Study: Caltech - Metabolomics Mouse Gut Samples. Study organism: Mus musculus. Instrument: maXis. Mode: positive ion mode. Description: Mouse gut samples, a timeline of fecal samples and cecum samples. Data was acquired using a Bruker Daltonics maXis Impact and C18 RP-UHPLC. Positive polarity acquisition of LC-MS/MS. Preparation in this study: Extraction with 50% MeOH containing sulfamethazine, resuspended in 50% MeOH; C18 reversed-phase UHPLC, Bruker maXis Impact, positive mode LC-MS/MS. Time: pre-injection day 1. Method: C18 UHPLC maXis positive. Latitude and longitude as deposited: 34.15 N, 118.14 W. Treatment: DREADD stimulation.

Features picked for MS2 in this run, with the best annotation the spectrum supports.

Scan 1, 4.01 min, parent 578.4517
	188.176=74 <C9H22N3O+>
	448.342=128 <C27H46NO4+ (C6H14N2O lost)>
	449.350=40
	542.433=91 <C33H56N3O3+ (2 H2O lost)>
	543.430=49
	560.441=117 <C33H58N3O4+ (H2O lost)>
	561.428=68 <C33H57N2O5+ (NH3 lost)>
	578.454=999 <precursor>
Assignment: Composition C33H60N3O5+; not identified further.

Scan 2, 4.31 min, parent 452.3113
	83.062=47
	110.072=522 <C5H8N3+>
	111.074=65
	145.102=81 <C11H13+>
	146.103=39
	156.078=334 <C6H10N3O2+>
	174.134=41
	185.130=40 <C9H17N2O2+>
	189.164=61 <C14H21+>
	406.307=331 <C23H40N3O3+ (CH2O2 lost)>
	407.312=75
	408.322=93 <C23H42N3O3+ (CO2 lost)>
	435.283=42 <C24H39N2O5+ (NH3 lost)>
	452.310=999 <precursor>
Assignment: Ion C24H42N3O5+, likely [M+H]+ of C24H41N3O5; structure open. Class: Carboxylic acids and derivatives.
Candidates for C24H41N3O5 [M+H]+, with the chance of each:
  O=C(O)CCCCCCCCCCCCCCCCC(=O)NC(Cc1cnc[nH]1)C(=O)O (in silico), p=12%
  O=C(CCCCCCCC1OC1CCCCCCCCO)NC(Cc1cnc[nH]1)C(=O)O (in silico), p=4%
  none of these, p=84%

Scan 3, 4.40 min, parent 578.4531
	100.077=35
	170.166=31 <C9H20N3+>
	171.150=44 <C9H19N2O+>
	188.176=75 <C9H22N3O+>
	394.315=42
	395.319=44 <C24H43O4+ (C9H17N3O lost)>
	524.424=269 <C33H54N3O2+ (3 H2O lost)>
	525.424=139 <C30H57N2O5+ (C3H3N lost)>
	542.433=382 <C33H56N3O3+ (2 H2O lost)>
	543.436=147
	560.443=218 <C33H58N3O4+ (H2O lost)>
	561.449=108 <C33H59N3O4+•>
	562.444=31
	578.452=999 <precursor>
Assignment: Ion C33H60N3O5+, likely [M+H]+ of C33H59N3O5; structure open. Class: Steroids and steroid derivatives.
Candidates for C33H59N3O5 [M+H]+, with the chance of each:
  CC(=O)NCCCCNCCCNC(=O)CCC(C)C1CCC2C3C(O)C(O)C4CC(O)CCC4(C)C3CCC12C, p=19%
  N-acetyl-spermidine-CA, CC(=O)NCCCCNCCCNC(=O)CCC(C)C1CCC2C3C(O)CC4CC(O)CCC4(C)C3CC(O)C12C, p=18%
  CC(=O)NCCCNCCCCNC(=O)CCC(C)C1CCC2C3C(O)CC4CC(O)CCC4(C)C3CC(O)C12C (in silico), p=13%
  none of these, p=50%

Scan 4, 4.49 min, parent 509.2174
	411.251=999 <C24H36NaO4+ (H2O4S lost)>
	412.256=223
	413.254=49
	429.262=246 <C24H38NaO5+ (SO3 lost)>
	430.265=103
Assignment: Ion C24H38NaO8S+, likely [M+Na]+ of C24H38O8S; structure open. Class: Steroids and steroid derivatives.
Candidates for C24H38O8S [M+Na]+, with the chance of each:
  CC(CCC(=O)O)C1CCC2C3C(O)CC4CC(OS(=O)(=O)O)CCC4(C)C3CC(=O)C12C (in silico), p=13%
  CC(CCC(=O)O)C1CCC2C3C(OS(=O)(=O)O)CC4CC(=O)CCC4(C)C3CC(O)C12C, p=13%
  CC(CCC(=O)O)C1CCC2C3C(=O)CC4CC(O)CCC4(C)C3CC(OS(=O)(=O)O)C12C (in silico), p=3%
  none of these, p=71%

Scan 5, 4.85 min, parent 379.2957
	109.102=228 <C8H13+>
	147.081=585 <C10H11O+>
	151.077=350 <C9H11O2+>
	161.097=210 <C11H13O+>
	163.075=346 <C10H11O2+>
	171.118=200 <C13H15+>
	175.075=383 <C11H11O2+>
	185.096=261 <C13H13O+ (C9H26N2O2 lost)>
	245.189=329 <C17H25O+ (C5H14N2O2 lost)>
	255.176=301
	273.185=449
	344.260=999 <C22H34NO2+ (H2O + NH3 lost)>
	345.262=456
	361.285=943 <C22H37N2O2+ (H2O lost)>
Assignment: Ion C22H39N2O3+, likely [M+H]+ of C22H38N2O3; structure open.

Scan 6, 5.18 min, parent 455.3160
	119.085=253 <C9H11+>
	121.102=294 <C9H13+>
	133.101=224 <C10H13+>
	145.100=297 <C11H13+>
	147.117=267 <C11H15+>
	159.117=999 <C12H15+>
	161.132=232 <C12H17+>
	173.132=429 <C13H17+>
	175.149=380 <C13H19+>
	185.133=409 <C14H17+>
	187.149=287 <C14H19+>
	189.163=210 <C14H21+>
	201.165=289 <C15H21+>
	437.299=290
Assignment: Composition C29H43O4+; not identified further.

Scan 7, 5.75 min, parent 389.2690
	133.101=210 <C10H13+>
	145.101=408 <C11H13+>
	147.117=999 <C11H15+>
	159.117=175 <C12H15+>
	161.133=216 <C12H17+>
	199.149=229 <C15H19+ (C9H18O4 lost)>
	213.165=372 <C16H21+ (C8H16O4 lost)>
	215.180=225 <C16H23+ (C8H14O4 lost)>
	307.238=184
	325.253=729 <C23H33O+ (CH2O2 + H2O lost)>
	326.256=198
	335.237=285 <C24H31O+ (3 H2O lost)>
	353.246=316 <C24H33O2+ (2 H2O lost)>
	371.262=213
Assignment: Composition C24H37O4+; not identified further.

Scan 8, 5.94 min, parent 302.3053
	88.076=82
	106.088=107
	258.281=41 <C16H36NO+ (C2H4O lost)>
	284.294=161 <C18H38NO+ (H2O lost)>
	285.298=77
	302.305=999 <precursor>
Assignment: Composition C18H40NO2+; not identified further.

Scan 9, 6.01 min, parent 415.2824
	107.084=20
	121.101=20 <C9H13+>
	147.116=31 <C11H15+>
	161.134=45 <C12H17+>
	175.149=36 <C13H19+>
	215.184=23
	221.153=30
	235.169=22
	275.205=23
	357.280=239 <C24H37O2+ (H3NaO2 lost)>
	358.279=73
	395.228=39
	413.242=51
	415.283=999 <precursor>
Assignment: ChenoDeoxyCholic acid, CC(CCC(=O)O)C1CCC2C3C(O)CC4CC(O)CCC4(C)C3CCC12C or a close isomer (C24H40O4, [M+Na]+). Class: Steroids and steroid derivatives.
Candidates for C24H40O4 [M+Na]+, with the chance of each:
  Deoxycholic acid, CC(CCC(=O)O)C1CCC2C3CCC4CC(O)CCC4(C)C3CC(O)C12C, p=30%
  ChenoDeoxyCholic acid, CC(CCC(=O)O)C1CCC2C3C(O)CC4CC(O)CCC4(C)C3CCC12C, p=6%
  CC(CCC(=O)O)C1CCC2C3CCC4CC(O)CCC4(C)C3C(O)CC12C, p=5%
  Hyodeoxycholic acid, CC(CCC(=O)O)C1CCC2C3CC(O)C4CC(O)CCC4(C)C3CCC12C, p=3%
  none of these, p=56%
